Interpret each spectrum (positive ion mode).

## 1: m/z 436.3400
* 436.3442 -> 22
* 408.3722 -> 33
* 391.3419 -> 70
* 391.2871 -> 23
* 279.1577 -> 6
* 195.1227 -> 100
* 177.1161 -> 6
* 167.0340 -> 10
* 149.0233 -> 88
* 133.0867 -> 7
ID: Not annotated. Observed at 2.6 min.

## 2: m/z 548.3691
* 548.3697 -> 100 <C28H55NO7P+ (precursor)>
* 532.3370 -> 10 <C27H51NO7P+ (loss of CH4)>
* 531.2737 -> 21
* 530.3608 -> 6 <C28H53NO6P+ (loss of H2O)>
* 489.2367 -> 3
* 473.2636 -> 10
* 397.2000 -> 2
* 184.0731 -> 17 <C5H15NO4P+>
* 119.0859 -> 8 <C9H11+>
* 104.1076 -> 4 <C5H14NO+>
ID: Lipid: LPC 20:2 (C28H54NO7P, [M+H]+). Observed at 2.0 min.

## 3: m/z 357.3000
* 357.2973 -> 48 <C21H41O4+ (precursor)>
* 339.2892 -> 100 <C21H39O3+ (loss of H2O)>
* 325.2657 -> 11
* 283.2615 -> 20 <C18H35O2+ (loss of C3H6O2)>
* 265.2513 -> 50 <C18H33O+ (loss of C3H8O3)>
* 247.2441 -> 28 <C18H31+>
* 163.1464 -> 12
* 149.1332 -> 10 <C11H17+>
* 135.1147 -> 17
* 121.1024 -> 18 <C9H13+>
ID: Composition C21H41O4+; not identified further. Class: Glycerolipids. Observed at 2.8 min.

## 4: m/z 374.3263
* 374.3289 -> 14 <C21H44NO4+ (precursor)>
* 357.2986 -> 100 <C21H41O4+ (loss of NH3)>
* 339.2893 -> 90 <C21H39O3+ (loss of H2O + NH3)>
* 283.2628 -> 17 <C18H35O2+ (loss of C3H9NO2)>
* 265.2520 -> 89 <C18H33O+>
* 247.2417 -> 36 <C18H31+>
* 149.1319 -> 7 <C11H17+>
* 135.1162 -> 22 <C10H15+>
* 121.1011 -> 18 <C9H13+>
* 69.0712 -> 7
ID: Composition C21H44NO4+; not identified further. Class: Glycerolipids. Observed at 2.9 min.

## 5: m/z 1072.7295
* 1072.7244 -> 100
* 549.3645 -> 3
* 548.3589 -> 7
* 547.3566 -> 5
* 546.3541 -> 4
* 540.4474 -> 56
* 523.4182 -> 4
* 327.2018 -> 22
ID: No annotation. Observed at 2.4 min.

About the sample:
Organism: Mus musculus
Preparation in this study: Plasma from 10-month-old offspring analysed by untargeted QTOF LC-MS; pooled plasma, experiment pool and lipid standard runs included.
This injection: treatment: maternal control diet, no BPA; material: plasma; time: 10 months
Project: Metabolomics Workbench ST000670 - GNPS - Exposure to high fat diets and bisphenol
